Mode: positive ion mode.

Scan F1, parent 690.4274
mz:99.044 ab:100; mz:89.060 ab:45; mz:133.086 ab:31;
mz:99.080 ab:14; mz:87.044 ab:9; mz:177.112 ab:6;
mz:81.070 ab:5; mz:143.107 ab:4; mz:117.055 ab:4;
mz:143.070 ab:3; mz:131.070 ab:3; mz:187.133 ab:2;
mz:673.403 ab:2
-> Likely formula C31H60O15 ([M+NH4]+, ion C31H64NO15+). Likely class: Organooxygen compounds. Retention time: 6.9 min.
Ranked candidates for C31H60O15 [M+NH4]+: C#CCOCCOCCOCCOCCOCCOCCOCCOCCOCCOCCOCCOCCOCCOCCO (19%); C=CC(=O)OCCOCCOCCOCCOCCOCCOCCOCCOCCOCCOCCOCCOCCOCC (6%); none of these (75%)
Peak assignments: 81.070: C6H9+; 87.044: C4H7O2+; 89.060: C4H9O2+; 99.044: C5H7O2+; 99.080: C6H11O+; 133.086: C6H13O3+; 143.107: C8H15O2+; 177.112: C8H17O4+

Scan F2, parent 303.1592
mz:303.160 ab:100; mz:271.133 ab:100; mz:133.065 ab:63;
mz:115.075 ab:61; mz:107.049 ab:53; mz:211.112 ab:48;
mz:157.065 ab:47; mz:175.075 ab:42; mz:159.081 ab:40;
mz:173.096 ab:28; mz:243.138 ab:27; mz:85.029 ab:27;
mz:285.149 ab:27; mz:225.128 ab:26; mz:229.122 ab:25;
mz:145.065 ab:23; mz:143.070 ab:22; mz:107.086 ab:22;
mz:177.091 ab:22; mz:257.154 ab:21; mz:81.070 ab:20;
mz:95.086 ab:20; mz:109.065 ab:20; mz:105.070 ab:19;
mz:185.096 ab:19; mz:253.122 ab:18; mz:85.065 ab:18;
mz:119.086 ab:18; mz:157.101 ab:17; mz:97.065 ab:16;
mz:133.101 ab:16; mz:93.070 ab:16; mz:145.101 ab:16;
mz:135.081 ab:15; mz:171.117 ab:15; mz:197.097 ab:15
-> Composition C18H23O4+; not identified further. Retention time: 6.9 min.
Peak assignments: 81.070: C6H9+; 85.029: C4H5O2+; 85.065: C5H9O+; 93.070: C7H9+; 95.086: C7H11+; 97.065: C6H9O+; 105.070: C8H9+; 107.049: C7H7O+; 107.086: C8H11+; 109.065: C7H9O+; 115.075: C6H11O2+; 119.086: C9H11+; 133.065: C9H9O+; 133.101: C10H13+; 135.081: C9H11O+; 143.070: C7H11O3+; 145.065: C10H9O+; 145.101: C11H13+; 157.065: C11H9O+; 157.101: C12H13+; 159.081: C11H11O+; 171.117: C13H15+; 173.096: C12H13O+; 175.075: C11H11O2+; 177.091: C11H13O2+; 185.096: C13H13O+; 197.097: C14H13O+; 211.112: C15H15O+ (loss of C3H8O3); 225.128: C16H17O+ (loss of C2H6O3); 229.122: C15H17O2+ (loss of C3H6O2); 243.138: C16H19O2+ (loss of C2H4O2); 253.122: C17H17O2+ (loss of CH6O2); 257.154: C17H21O2+ (loss of CH2O2); 271.133: C17H19O3+ (loss of CH4O); 285.149: C18H21O3+ (loss of H2O); 303.160: precursor

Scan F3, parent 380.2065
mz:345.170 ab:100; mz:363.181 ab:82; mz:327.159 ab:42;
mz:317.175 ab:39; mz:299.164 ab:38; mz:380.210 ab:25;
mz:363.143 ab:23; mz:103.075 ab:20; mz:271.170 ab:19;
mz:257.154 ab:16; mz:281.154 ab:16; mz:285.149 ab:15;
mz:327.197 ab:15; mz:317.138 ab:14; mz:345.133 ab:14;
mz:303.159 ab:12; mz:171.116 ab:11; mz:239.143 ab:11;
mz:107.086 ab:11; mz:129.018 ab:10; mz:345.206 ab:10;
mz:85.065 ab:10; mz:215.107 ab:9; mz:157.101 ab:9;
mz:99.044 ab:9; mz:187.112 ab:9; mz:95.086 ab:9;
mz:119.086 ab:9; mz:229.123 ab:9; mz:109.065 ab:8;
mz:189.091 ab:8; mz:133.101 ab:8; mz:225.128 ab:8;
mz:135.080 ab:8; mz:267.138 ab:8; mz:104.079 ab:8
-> Likely formula C20H26O6 ([M+NH4]+, ion C20H30NO6+). Retention time: 6.9 min.
Peak assignments: 85.065: C5H9O+; 95.086: C7H11+; 99.044: C5H7O2+; 103.075: C5H11O2+; 107.086: C8H11+; 109.065: C7H9O+; 119.086: C9H11+; 129.018: C5H5O4+; 133.101: C10H13+; 135.080: C9H11O+; 157.101: C12H13+; 171.116: C13H15+; 187.112: C13H15O+; 189.091: C12H13O2+; 215.107: C14H15O2+; 229.123: C15H17O2+; 239.143: C17H19O+; 257.154: C17H21O2+; 267.138: C18H19O2+; 271.170: C18H23O2+; 281.154: C19H21O2+ (loss of CH9NO4); 285.149: C18H21O3+ (loss of C2H9NO3); 299.164: C19H23O3+ (loss of CH7NO3); 303.159: C18H23O4+ (loss of C2H7NO2); 317.138: C18H21O5+ (loss of C2H9NO); 317.175: C19H25O4+ (loss of CH5NO2); 327.159: C20H23O4+ (loss of 2 H2O + NH3); 345.170: C20H25O5+ (loss of H2O + NH3); 363.181: C20H27O6+ (loss of NH3); 380.210: precursor

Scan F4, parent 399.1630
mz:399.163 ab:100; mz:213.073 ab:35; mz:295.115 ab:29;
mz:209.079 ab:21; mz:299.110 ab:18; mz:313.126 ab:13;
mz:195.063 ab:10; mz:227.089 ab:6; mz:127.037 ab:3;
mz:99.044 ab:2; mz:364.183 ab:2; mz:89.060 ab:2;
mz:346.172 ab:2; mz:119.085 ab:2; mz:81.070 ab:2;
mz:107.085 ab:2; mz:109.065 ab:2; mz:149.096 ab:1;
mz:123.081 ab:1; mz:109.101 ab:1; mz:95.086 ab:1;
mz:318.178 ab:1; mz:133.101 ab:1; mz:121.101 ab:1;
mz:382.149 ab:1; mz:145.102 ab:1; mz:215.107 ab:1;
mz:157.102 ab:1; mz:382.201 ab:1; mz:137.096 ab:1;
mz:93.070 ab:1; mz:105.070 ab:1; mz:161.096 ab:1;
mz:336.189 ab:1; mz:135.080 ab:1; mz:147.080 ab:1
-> Likely formula C17H28O9 ([M+Na]+, ion C17H28NaO9+). Likely class: Carboxylic acids and derivatives. Retention time: 7.0 min.
Ranked candidates for C17H28O9 [M+Na]+: COC(=O)CC(C)OC(=O)CC(C)OC(=O)CC(C)OC(=O)CC(C)O (in silico) (15%); none of these (85%)
Peak assignments: 81.070: C6H9+; 89.060: C4H9O2+; 99.044: C5H7O2+; 107.085: C8H11+; 109.065: C7H9O+; 119.085: C9H11+; 123.081: C8H11O+; 127.037: C4H8NaO3+; 149.096: C10H13O+; 195.063: C8H12NaO4+; 209.079: C9H14NaO4+; 213.073: C8H14NaO5+; 227.089: C9H16NaO5+; 295.115: C13H20NaO6+; 299.110: C12H20NaO7+; 313.126: C13H22NaO7+ (loss of C4H6O2); 399.163: precursor

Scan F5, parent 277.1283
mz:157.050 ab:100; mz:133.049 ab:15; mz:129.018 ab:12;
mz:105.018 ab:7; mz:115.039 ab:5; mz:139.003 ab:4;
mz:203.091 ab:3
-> [M+H]+, C12H20O7, CCOC(=O)CC(O)(CC(=O)OCC)C(=O)OCC, Triethyl citrate [level 2]. Class: Organic acids and derivatives / Carboxylic acids and derivatives. Retention time: 7.0 min.
Peak assignments: 105.018: C3H5O4+; 115.039: C5H7O3+; 129.018: C5H5O4+; 133.049: C5H9O4+; 157.050: C7H9O4+; 203.091: C9H15O5+ (loss of C3H6O2)

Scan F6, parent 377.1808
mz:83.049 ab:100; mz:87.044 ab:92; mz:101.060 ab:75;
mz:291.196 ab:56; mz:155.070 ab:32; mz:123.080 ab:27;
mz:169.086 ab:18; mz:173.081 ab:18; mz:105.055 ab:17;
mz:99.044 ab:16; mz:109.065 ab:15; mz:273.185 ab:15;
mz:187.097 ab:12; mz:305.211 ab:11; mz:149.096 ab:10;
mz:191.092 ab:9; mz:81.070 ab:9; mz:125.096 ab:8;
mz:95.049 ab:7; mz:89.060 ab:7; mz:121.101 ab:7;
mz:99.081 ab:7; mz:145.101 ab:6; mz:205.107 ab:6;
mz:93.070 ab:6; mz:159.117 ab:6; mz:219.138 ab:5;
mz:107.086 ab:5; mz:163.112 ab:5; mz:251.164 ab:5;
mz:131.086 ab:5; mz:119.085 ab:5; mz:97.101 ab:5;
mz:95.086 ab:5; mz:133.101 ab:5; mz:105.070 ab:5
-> Likely formula C17H28O9 ([M+H]+, ion C17H29O9+). Retention time: 7.0 min.
Peak assignments: 81.070: C6H9+; 83.049: C5H7O+; 87.044: C4H7O2+; 89.060: C4H9O2+; 93.070: C7H9+; 95.049: C6H7O+; 95.086: C7H11+; 97.101: C7H13+; 99.044: C5H7O2+; 99.081: C6H11O+; 101.060: C5H9O2+; 105.055: C4H9O3+; 105.070: C8H9+; 107.086: C8H11+; 109.065: C7H9O+; 119.085: C9H11+; 121.101: C9H13+; 123.080: C8H11O+; 125.096: C8H13O+; 131.086: C10H11+; 133.101: C10H13+; 145.101: C11H13+; 149.096: C10H13O+; 155.070: C8H11O3+; 159.117: C12H15+; 163.112: C11H15O+; 169.086: C9H13O3+; 173.081: C8H13O4+; 187.097: C9H15O4+; 191.092: C8H15O5+; 205.107: C9H17O5+; 219.138: C14H19O2+; 251.164: C15H23O3+

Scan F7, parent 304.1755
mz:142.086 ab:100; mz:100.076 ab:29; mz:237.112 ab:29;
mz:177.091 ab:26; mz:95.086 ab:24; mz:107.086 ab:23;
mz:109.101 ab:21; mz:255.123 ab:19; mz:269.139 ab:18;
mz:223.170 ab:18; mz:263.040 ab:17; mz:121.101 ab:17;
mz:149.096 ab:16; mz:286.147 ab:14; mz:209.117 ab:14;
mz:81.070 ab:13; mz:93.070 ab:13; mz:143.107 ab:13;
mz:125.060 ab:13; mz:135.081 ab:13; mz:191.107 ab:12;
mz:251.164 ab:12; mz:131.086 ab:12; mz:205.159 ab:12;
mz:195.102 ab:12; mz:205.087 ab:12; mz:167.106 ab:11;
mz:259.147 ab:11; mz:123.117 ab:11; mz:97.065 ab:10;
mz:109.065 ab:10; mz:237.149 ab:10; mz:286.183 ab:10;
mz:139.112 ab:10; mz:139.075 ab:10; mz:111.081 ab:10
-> Composition C14H26NO6+; not identified further. Retention time: 7.0 min.
Peak assignments: 81.070: C6H9+; 93.070: C7H9+; 95.086: C7H11+; 97.065: C6H9O+; 107.086: C8H11+; 109.065: C7H9O+; 109.101: C8H13+; 111.081: C7H11O+; 121.101: C9H13+; 123.117: C9H15+; 125.060: C7H9O2+; 131.086: C10H11+; 135.081: C9H11O+; 139.075: C8H11O2+; 139.112: C9H15O+; 143.107: C8H15O2+; 149.096: C10H13O+; 167.106: C10H15O2+; 177.091: C11H13O2+; 191.107: C12H15O2+; 195.102: C11H15O3+; 205.087: C12H13O3+ (loss of C2H13NO3); 209.117: C12H17O3+ (loss of C2H9NO3); 237.112: C13H17O4+ (loss of CH9NO2); 255.123: C13H19O5+ (loss of CH7NO); 269.139: C14H21O5+ (loss of H2O + NH3)

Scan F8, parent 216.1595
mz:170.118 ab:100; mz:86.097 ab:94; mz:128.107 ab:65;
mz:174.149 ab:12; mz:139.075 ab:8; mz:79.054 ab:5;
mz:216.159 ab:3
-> Best structure, with high confidence: Ethyl 3-(N-butylacetamido)propionate, CCCCN(CCC(=O)OCC)C(C)=O (C11H21NO3, [M+H]+). Likely class: Carboxylic acids and derivatives. Retention time: 7.0 min.
Ranked candidates for C11H21NO3 [M+H]+: Ethyl 3-(N-butylacetamido)propionate, CCCCN(CCC(=O)OCC)C(C)=O (96%); none of these (4%)
Peak assignments: 79.054: C6H7+; 86.097: C5H12N+; 128.107: C7H14NO+ (loss of C4H8O2); 139.075: C8H11O2+ (loss of C3H11NO); 170.118: C9H16NO2+ (loss of C2H6O); 174.149: C9H20NO2+ (loss of C2H2O); 216.159: precursor

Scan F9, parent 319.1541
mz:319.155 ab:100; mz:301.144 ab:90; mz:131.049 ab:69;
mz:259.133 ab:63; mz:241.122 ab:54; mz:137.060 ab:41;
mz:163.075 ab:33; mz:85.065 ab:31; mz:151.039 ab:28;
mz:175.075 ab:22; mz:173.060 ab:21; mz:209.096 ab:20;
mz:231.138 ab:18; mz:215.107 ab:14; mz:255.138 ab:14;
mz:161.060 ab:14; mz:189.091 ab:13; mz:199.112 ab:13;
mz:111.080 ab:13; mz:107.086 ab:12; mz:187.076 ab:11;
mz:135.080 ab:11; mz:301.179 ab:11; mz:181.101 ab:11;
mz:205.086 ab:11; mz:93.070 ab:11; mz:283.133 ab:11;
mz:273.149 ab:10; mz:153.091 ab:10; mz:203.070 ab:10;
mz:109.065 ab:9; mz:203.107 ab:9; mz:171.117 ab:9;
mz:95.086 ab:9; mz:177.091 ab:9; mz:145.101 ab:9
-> Composition C18H23O5+; not identified further. Retention time: 7.0 min.
Peak assignments: 85.065: C5H9O+; 93.070: C7H9+; 95.086: C7H11+; 107.086: C8H11+; 109.065: C7H9O+; 111.080: C7H11O+; 131.049: C9H7O+; 135.080: C9H11O+; 137.060: C8H9O2+; 145.101: C11H13+; 151.039: C8H7O3+; 153.091: C9H13O2+; 161.060: C10H9O2+; 163.075: C10H11O2+; 171.117: C13H15+; 173.060: C11H9O2+; 175.075: C11H11O2+; 177.091: C11H13O2+; 181.101: C14H13+; 187.076: C12H11O2+; 189.091: C12H13O2+; 199.112: C14H15O+; 203.070: C12H11O3+; 203.107: C13H15O2+; 205.086: C12H13O3+; 209.096: C15H13O+; 215.107: C14H15O2+; 231.138: C15H19O2+ (loss of C3H4O3); 241.122: C16H17O2+ (loss of C2H6O3); 255.138: C17H19O2+ (loss of CH2O2 + H2O); 259.133: C16H19O3+ (loss of C2H4O2); 273.149: C17H21O3+ (loss of CH2O2); 283.133: C18H19O3+ (loss of 2 H2O); 301.144: C18H21O4+ (loss of H2O); 319.155: precursor

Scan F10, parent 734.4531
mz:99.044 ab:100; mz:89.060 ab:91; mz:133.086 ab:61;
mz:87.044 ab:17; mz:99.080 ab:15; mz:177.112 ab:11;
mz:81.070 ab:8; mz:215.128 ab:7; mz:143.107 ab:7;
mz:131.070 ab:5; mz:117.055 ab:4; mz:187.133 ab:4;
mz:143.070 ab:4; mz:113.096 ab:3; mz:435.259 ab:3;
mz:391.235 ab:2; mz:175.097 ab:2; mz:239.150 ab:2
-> Likely formula C33H64O16 ([M+NH4]+, ion C33H68NO16+). Retention time: 7.0 min.
Peak assignments: 81.070: C6H9+; 87.044: C4H7O2+; 89.060: C4H9O2+; 99.044: C5H7O2+; 99.080: C6H11O+; 117.055: C5H9O3+; 131.070: C6H11O3+; 133.086: C6H13O3+; 143.107: C8H15O2+; 177.112: C8H17O4+; 215.128: C11H19O4+

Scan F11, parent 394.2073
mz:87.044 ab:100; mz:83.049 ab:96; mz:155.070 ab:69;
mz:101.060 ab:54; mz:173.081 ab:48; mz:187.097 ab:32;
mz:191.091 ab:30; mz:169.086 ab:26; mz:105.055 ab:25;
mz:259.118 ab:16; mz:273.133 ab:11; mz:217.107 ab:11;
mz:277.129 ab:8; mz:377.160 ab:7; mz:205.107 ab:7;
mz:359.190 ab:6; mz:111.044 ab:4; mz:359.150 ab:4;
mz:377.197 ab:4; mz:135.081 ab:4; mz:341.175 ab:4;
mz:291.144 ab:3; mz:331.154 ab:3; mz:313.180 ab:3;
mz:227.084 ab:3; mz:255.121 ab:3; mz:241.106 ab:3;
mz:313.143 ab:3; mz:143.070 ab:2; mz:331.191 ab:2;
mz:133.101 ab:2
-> Likely formula C17H28O9 ([M+NH4]+, ion C17H32NO9+). Likely class: Carboxylic acids and derivatives. Retention time: 7.1 min.
Ranked candidates for C17H28O9 [M+NH4]+: CCC(O)CC(=O)OC(C)CC(=O)OC(C)CC(=O)OC(C)CC(=O)O (in silico) (9%); COC(=O)CC(C)OC(=O)CC(C)OC(=O)CC(C)OC(=O)CC(C)O (in silico) (3%); none of these (88%)
Peak assignments: 83.049: C5H7O+; 87.044: C4H7O2+; 101.060: C5H9O2+; 105.055: C4H9O3+; 111.044: C6H7O2+; 155.070: C8H11O3+; 169.086: C9H13O3+; 173.081: C8H13O4+; 187.097: C9H15O4+; 191.091: C8H15O5+; 205.107: C9H17O5+; 217.107: C10H17O5+; 259.118: C12H19O6+; 273.133: C13H21O6+; 277.129: C12H21O7+

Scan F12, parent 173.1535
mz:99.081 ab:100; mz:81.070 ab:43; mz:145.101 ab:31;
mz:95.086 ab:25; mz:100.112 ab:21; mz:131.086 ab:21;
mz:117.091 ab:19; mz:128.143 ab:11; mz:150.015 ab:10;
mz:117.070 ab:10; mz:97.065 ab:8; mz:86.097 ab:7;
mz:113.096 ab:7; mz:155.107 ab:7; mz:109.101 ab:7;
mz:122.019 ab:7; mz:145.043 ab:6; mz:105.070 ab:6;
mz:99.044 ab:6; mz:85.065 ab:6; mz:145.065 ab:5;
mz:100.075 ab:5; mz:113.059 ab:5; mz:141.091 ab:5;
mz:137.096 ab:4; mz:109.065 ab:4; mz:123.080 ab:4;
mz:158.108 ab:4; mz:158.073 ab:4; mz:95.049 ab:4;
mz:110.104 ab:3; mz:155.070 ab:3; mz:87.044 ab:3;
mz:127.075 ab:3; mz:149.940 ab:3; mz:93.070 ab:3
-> Likely formula C10H20O2 ([M+H]+, ion C10H21O2+). Retention time: 7.1 min.
Peak assignments: 81.070: C6H9+ (loss of C4H12O2); 85.065: C5H9O+ (loss of C5H12O); 95.086: C7H11+ (loss of C3H10O2); 99.081: C6H11O+ (loss of C4H10O); 109.101: C8H13+ (loss of C2H8O2); 113.096: C7H13O+ (loss of C3H8O); 117.091: C6H13O2+ (loss of C4H8)

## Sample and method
Source given for the study: environmental samples
Acquired on: Q Exactive
Preparation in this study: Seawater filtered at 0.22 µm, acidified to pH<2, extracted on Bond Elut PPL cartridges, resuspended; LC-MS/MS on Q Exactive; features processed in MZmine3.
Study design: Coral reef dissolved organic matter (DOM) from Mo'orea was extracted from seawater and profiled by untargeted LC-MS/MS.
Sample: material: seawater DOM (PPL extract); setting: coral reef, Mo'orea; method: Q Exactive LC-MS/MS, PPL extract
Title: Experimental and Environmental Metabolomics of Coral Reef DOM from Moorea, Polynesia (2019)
